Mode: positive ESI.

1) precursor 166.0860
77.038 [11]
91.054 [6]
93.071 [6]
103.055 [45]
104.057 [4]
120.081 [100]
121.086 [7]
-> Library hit: Phenylalanine; C9H11NO2; [M+H]+; NC(Cc1ccccc1)C(=O)O. Retention time: 1.8 min. Energy setting: 15.
Peak formulas, by exact mass: m/z 120.081 C8H10N+ phenylalanine immonium; m/z 103.055 C8H7+ (loss of CH5NO2); m/z 93.071 C7H9+ (loss of C2H3NO2); m/z 91.054 C7H7+ benzyl/tropylium; m/z 77.038 C6H5+ phenyl

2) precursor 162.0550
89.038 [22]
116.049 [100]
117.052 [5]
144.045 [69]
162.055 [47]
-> Likely formula C9H7NO2 ([M+H]+, ion C9H8NO2+). Likely class: Quinolines and derivatives. Retention time: 2.1 min. Energy setting: 15.
Peak formulas, by exact mass: m/z 162.055 precursor; m/z 144.045 C9H6NO+ (loss of H2O); m/z 116.049 C8H6N+ (loss of CH2O2); m/z 89.038 C7H5+ (loss of C2H3NO2)

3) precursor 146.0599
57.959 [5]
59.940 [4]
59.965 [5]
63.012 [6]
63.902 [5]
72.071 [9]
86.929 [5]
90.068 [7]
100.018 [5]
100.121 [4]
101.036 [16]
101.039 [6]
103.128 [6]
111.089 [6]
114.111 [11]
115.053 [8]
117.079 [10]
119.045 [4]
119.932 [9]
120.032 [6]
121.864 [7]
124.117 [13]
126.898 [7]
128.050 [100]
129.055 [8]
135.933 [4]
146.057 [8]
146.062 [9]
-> Ion formula C9H8NO+; adduct and structure open. Retention time: 2.5 min. Energy setting: 15.
Peak formulas, by exact mass: m/z 128.050 C9H6N+ (loss of H2O); m/z 101.039 C8H5+ (loss of CH3NO)

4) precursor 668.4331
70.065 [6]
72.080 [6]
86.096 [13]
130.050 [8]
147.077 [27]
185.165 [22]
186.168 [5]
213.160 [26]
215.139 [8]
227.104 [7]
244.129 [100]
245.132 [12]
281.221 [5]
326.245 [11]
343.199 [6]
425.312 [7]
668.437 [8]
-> Likely formula C32H57N7O8 ([M+H]+, ion C32H58N7O8+). Retention time: 3.0 min. Energy setting: 15.
Peak formulas, by exact mass: m/z 668.437 precursor; m/z 215.139 C10H19N2O3+; m/z 213.160 C11H21N2O2+; m/z 185.165 C10H21N2O+; m/z 147.077 C5H11N2O3+; m/z 130.050 C5H8NO3+; m/z 86.096 C5H12N+; m/z 72.080 C4H10N+; m/z 70.065 C4H8N+

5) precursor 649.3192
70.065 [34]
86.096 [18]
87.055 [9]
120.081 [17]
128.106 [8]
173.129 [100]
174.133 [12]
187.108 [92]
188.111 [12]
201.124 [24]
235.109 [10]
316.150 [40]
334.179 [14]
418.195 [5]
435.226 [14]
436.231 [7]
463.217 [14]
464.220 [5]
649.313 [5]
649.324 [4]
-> Likely formula C30H44N6O10 ([M+H]+, ion C30H45N6O10+). Likely class: Polypeptides. Retention time: 3.2 min. Energy setting: 15.
Peak formulas, by exact mass: m/z 649.324 precursor; m/z 649.313 precursor; m/z 316.150 C13H22N3O6+; m/z 235.109 C12H15N2O3+; m/z 201.124 C9H17N2O3+; m/z 187.108 C8H15N2O3+; m/z 173.129 C8H17N2O2+; m/z 128.106 C7H14NO+; m/z 120.081 C8H10N+; m/z 87.055 C3H7N2O+; m/z 86.096 C5H12N+; m/z 70.065 C4H8N+
Ranked candidates for C30H44N6O10 [M+H]+: CC(C)CC(NC(=O)C(N)CO)C(=O)NC(CC(=O)O)C(=O)NC(Cc1ccccc1)C(=O)N1CCCC1C(=O)NC(C)C(=O)O (in silico) (0.17); not listed (0.83)

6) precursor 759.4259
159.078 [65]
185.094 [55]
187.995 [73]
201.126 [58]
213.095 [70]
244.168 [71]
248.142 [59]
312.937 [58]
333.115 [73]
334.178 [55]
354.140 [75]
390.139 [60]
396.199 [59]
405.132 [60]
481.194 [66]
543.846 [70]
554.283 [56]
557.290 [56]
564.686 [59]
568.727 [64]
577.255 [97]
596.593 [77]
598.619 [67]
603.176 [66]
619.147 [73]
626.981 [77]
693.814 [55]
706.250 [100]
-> Unknown. Retention time: 3.2 min. Energy setting: 15.

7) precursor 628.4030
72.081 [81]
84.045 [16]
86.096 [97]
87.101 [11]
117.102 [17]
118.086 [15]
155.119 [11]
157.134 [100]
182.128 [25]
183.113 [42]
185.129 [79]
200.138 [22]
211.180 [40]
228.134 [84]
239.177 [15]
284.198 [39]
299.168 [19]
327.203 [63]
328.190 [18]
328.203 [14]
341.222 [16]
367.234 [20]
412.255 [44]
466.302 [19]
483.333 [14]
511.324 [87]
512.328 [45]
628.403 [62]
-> Likely formula C29H53N7O8 ([M+H]+, ion C29H54N7O8+). Likely class: Carboxylic acids and derivatives. Retention time: 3.2 min. Energy setting: 15.
Peak formulas, by exact mass: m/z 628.403 precursor; m/z 512.328 C28H42N5O4+ (loss of CH12N2O4); m/z 341.222 C21H29N2O2+; m/z 284.198 C14H26N3O3+; m/z 239.177 C13H23N2O2+; m/z 228.134 C10H18N3O3+; m/z 211.180 C12H23N2O+; m/z 185.129 C9H17N2O2+; m/z 183.113 C9H15N2O2+; m/z 182.128 C9H16N3O+; m/z 157.134 C8H17N2O+; m/z 155.119 C8H15N2O+; m/z 118.086 C5H12NO2+; m/z 117.102 C5H13N2O+; m/z 86.096 C5H12N+; m/z 84.045 C4H6NO+; m/z 72.081 C4H10N+

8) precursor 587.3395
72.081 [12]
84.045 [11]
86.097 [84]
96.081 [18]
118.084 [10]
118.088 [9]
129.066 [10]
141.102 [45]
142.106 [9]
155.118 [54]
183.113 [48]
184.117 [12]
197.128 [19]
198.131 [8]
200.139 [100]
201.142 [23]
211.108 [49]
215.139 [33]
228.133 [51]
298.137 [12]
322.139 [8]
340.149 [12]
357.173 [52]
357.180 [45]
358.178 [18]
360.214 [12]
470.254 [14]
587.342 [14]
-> Likely formula C26H46N6O9 ([M+H]+, ion C26H47N6O9+). Retention time: 3.3 min. Energy setting: 15.
Peak formulas, by exact mass: m/z 587.342 precursor; m/z 360.214 C16H30N3O6+; m/z 357.180 C15H25N4O6+; m/z 357.173 C10H25N6O8+; m/z 322.139 C15H20N3O5+; m/z 228.133 C10H18N3O3+; m/z 215.139 C10H19N2O3+; m/z 211.108 C10H15N2O3+; m/z 200.139 C9H18N3O2+; m/z 197.128 C10H17N2O2+; m/z 183.113 C9H15N2O2+; m/z 155.118 C8H15N2O+; m/z 141.102 C7H13N2O+; m/z 129.066 C5H9N2O2+; m/z 96.081 C6H10N+; m/z 86.097 C5H12N+; m/z 84.045 C4H6NO+; m/z 72.081 C4H10N+

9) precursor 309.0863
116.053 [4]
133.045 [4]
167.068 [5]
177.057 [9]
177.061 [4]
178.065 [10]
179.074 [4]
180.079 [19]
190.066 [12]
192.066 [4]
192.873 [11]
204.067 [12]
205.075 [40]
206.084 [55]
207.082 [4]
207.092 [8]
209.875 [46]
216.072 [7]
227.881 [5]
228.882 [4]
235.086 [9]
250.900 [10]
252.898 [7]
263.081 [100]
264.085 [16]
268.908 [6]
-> Likely formula C17H12N2O4 ([M+H]+, ion C17H13N2O4+). Retention time: 5.6 min. Energy setting: 15.
Peak formulas, by exact mass: m/z 263.081 C16H11N2O2+ (loss of CH2O2); m/z 235.086 C15H11N2O+ (loss of C2H2O3); m/z 207.092 C14H11N2+ (loss of C3H2O4); m/z 205.075 C14H9N2+ (loss of C3H4O4); m/z 204.067 C11H10NO3+ (loss of C6H3NO); m/z 190.066 C14H8N+ (loss of C3H5NO4); m/z 178.065 C13H8N+ (loss of C4H5NO4)
Ranked candidates for C17H12N2O4 [M+H]+: Flazin, O=C(O)c1cc2c([nH]c3ccccc32)c(-c2ccc(CO)o2)n1 (0.52); O=C1c2ncccc2-c2[nH]c(=O)c3cc(CO)c(CO)cc3c21 (0.03); not listed (0.45)

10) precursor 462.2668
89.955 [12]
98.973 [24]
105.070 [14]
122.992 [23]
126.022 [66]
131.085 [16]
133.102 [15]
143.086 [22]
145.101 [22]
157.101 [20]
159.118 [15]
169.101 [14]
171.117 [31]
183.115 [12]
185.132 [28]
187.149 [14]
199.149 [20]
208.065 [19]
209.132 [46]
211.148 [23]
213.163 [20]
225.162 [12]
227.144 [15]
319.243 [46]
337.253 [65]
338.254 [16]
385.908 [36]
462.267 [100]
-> Tentative composition C26H40NO4S+. Retention time: 6.4 min. Energy setting: 15.
Peak formulas, by exact mass: m/z 462.267 precursor; m/z 319.243 C24H31+ (loss of C2H9NO4S); m/z 227.144 C16H19O+; m/z 225.162 C17H21+; m/z 213.163 C16H21+; m/z 211.148 C16H19+; m/z 209.132 C16H17+; m/z 208.065 C7H14NO4S+; m/z 199.149 C15H19+; m/z 187.149 C14H19+; m/z 185.132 C14H17+; m/z 171.117 C13H15+; m/z 169.101 C13H13+; m/z 159.118 C12H15+; m/z 157.101 C12H13+; m/z 145.101 C11H13+; m/z 143.086 C11H11+; m/z 133.102 C10H13+; m/z 131.085 C10H11+; m/z 126.022 C2H8NO3S+; m/z 105.070 C8H9+

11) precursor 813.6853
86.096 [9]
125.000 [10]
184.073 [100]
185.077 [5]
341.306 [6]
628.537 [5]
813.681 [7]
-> [M+H]+ of SM 42:2;O2, C47H93N2O6P. Retention time: 6.6 min. Energy setting: 15.
Peak formulas, by exact mass: m/z 813.681 precursor; m/z 184.073 C5H15NO4P+; m/z 125.000 C2H6O4P+; m/z 86.096 C5H12N+

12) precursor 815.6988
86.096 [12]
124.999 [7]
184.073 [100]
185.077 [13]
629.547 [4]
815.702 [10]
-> [M+H]+ of SM 42:1;O2, C47H95N2O6P. Retention time: 6.6 min. Energy setting: 15.
Peak formulas, by exact mass: m/z 815.702 precursor; m/z 184.073 C5H15NO4P+; m/z 86.096 C5H12N+

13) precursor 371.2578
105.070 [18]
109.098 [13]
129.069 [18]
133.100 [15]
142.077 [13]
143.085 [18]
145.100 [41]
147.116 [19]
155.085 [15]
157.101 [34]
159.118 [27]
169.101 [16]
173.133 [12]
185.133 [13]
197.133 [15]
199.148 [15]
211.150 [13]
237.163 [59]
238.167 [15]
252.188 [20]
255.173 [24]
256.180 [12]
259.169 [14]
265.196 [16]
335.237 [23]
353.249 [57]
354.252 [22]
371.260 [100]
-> Ion formula C24H35O3+; adduct and structure open. Likely class: Steroids and steroid derivatives. Retention time: 6.7 min. Energy setting: 15.
Peak formulas, by exact mass: m/z 371.260 precursor; m/z 353.249 C24H33O2+ (loss of H2O); m/z 335.237 C24H31O+ (loss of 2 H2O); m/z 265.196 C20H25+ (loss of C4H10O3); m/z 259.169 C17H23O2+ (loss of C7H12O); m/z 255.173 C18H23O+ (loss of C6H12O2); m/z 237.163 C18H21+ (loss of C6H14O3); m/z 211.150 C16H19+ (loss of C8H16O3); m/z 199.148 C15H19+ (loss of C9H16O3); m/z 197.133 C15H17+ (loss of C9H18O3); m/z 185.133 C14H17+ (loss of C10H18O3); m/z 173.133 C13H17+ (loss of C11H18O3); m/z 169.101 C13H13+; m/z 159.118 C12H15+; m/z 157.101 C12H13+; m/z 155.085 C12H11+; m/z 147.116 C11H15+; m/z 145.100 C11H13+; m/z 143.085 C11H11+; m/z 129.069 C10H9+; m/z 105.070 C8H9+

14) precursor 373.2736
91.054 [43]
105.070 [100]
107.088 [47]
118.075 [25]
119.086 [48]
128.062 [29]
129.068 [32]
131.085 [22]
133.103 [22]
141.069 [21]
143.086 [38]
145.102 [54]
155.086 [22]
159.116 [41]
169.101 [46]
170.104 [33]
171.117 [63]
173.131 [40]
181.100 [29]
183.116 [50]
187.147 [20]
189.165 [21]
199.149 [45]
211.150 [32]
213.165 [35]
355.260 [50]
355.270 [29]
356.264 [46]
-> Ion formula C24H37O3+; adduct and structure open. Retention time: 6.9 min. Energy setting: 15.
Peak formulas, by exact mass: m/z 213.165 C16H21+ (loss of C8H16O3); m/z 211.150 C16H19+ (loss of C8H18O3); m/z 199.149 C15H19+ (loss of C9H18O3); m/z 189.165 C14H21+ (loss of C10H16O3); m/z 187.147 C14H19+ (loss of C10H18O3); m/z 183.116 C14H15+ (loss of C10H22O3); m/z 181.100 C14H13+ (loss of C10H24O3); m/z 173.131 C13H17+; m/z 171.117 C13H15+; m/z 169.101 C13H13+; m/z 159.116 C12H15+; m/z 155.086 C12H11+; m/z 145.102 C11H13+; m/z 143.086 C11H11+; m/z 141.069 C11H9+; m/z 131.085 C10H11+; m/z 119.086 C9H11+; m/z 105.070 C8H9+; m/z 91.054 C7H7+
Ranked candidates: Apocholic acid, CC(CCC(=O)O)C1CCC2=C3CCC4CC(O)CCC4(C)C3CC(O)C21C as [M+H-H2O]+ (0.21); cholic acid, CC(CCC(=O)O)C1CCC2C3C(O)CC4CC(O)CCC4(C)C3CC(O)C12C as [M+H-2H2O]+ (0.08); CC(C)=CCCCCC(O)C=CC1C(O)CC2CC(=CCCCC(=O)O)CC21 as [M+H-H2O]+ (0.06); CC(CCC=O)C1CCC2C3C(O)C=C4CC(O)CCC4(C)C3CC(O)C12C as [M+H-H2O]+ (0.04); not listed (0.61)

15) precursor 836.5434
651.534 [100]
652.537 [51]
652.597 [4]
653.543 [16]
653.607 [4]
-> [M+H]+ of PS 40:6, C46H78NO10P (rule-based lipid annotation). Retention time: 7.0 min. Energy setting: 15.

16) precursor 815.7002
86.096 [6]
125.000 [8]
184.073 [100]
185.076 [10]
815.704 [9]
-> Fragments are those of a sphingomyelin. Mass fits SM 42:1;O2, C47H95N2O6P, as [M+H]+. Only the total of carbons and double bonds is known. Retention time: 7.2 min. Energy setting: 15.
Peak formulas, by exact mass: m/z 815.704 precursor; m/z 184.073 C5H15NO4P+; m/z 86.096 C5H12N+

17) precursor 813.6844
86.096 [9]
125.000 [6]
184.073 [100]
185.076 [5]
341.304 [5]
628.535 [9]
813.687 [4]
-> Lipid: SM 42:2;O2 (C47H93N2O6P, [M+H]+). Only the total of carbons and double bonds is known. Retention time: 7.3 min. Energy setting: 15.
Peak formulas, by exact mass: m/z 813.687 precursor; m/z 341.304 C21H41O3+; m/z 184.073 C5H15NO4P+; m/z 125.000 C2H6O4P+; m/z 86.096 C5H12N+

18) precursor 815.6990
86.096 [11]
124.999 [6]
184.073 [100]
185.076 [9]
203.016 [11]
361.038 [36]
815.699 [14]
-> Fragments are those of a sphingomyelin. Mass fits SM 42:1;O2, C47H95N2O6P, as [M+H]+. Retention time: 7.9 min. Energy setting: 15.
Peak formulas, by exact mass: m/z 815.699 precursor; m/z 184.073 C5H15NO4P+; m/z 86.096 C5H12N+

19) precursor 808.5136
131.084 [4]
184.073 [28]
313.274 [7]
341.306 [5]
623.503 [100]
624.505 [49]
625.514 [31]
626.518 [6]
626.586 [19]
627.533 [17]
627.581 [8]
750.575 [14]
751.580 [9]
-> Likely formula C44H74NO10P ([M+H]+, ion C44H75NO10P+). Likely class: Glycerophospholipids. Retention time: 8.4 min. Energy setting: 15.
Peak formulas, by exact mass: m/z 341.306 C21H41O3+; m/z 313.274 C19H37O3+; m/z 184.073 C5H15NO4P+

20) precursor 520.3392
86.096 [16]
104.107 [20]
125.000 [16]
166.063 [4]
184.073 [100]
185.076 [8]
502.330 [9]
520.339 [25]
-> Level 3: LPC 18:2 | C26H50NO7P | [M+H]+. Retention time: 8.4 min. Energy setting: 15.
Peak formulas, by exact mass: m/z 520.339 precursor; m/z 502.330 C26H49NO6P+ (loss of H2O); m/z 184.073 C5H15NO4P+; m/z 166.063 C5H13NO3P+; m/z 125.000 C2H6O4P+; m/z 104.107 C5H14NO+; m/z 86.096 C5H12N+

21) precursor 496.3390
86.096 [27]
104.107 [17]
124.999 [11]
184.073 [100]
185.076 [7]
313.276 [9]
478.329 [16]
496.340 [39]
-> Level 3: LPC 16:0 | C24H50NO7P | [M+H]+. Retention time: 8.7 min. Energy setting: 15.
Peak formulas, by exact mass: m/z 496.340 precursor; m/z 478.329 C24H49NO6P+ (loss of H2O); m/z 313.276 C19H37O3+ (loss of C5H14NO4P); m/z 184.073 C5H15NO4P+; m/z 124.999 C2H6O4P+; m/z 104.107 C5H14NO+; m/z 86.096 C5H12N+

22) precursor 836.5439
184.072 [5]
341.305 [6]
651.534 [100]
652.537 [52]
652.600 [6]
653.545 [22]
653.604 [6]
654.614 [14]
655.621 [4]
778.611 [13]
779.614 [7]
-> [M+H]+ of PS 40:6, C46H78NO10P (rule-based lipid annotation). Only the total of carbons and double bonds is known. Retention time: 8.9 min. Energy setting: 15.
Peak formulas, by exact mass: m/z 341.305 C21H41O3+

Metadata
Mass spectrometer: Waters SYNAPT G2-S
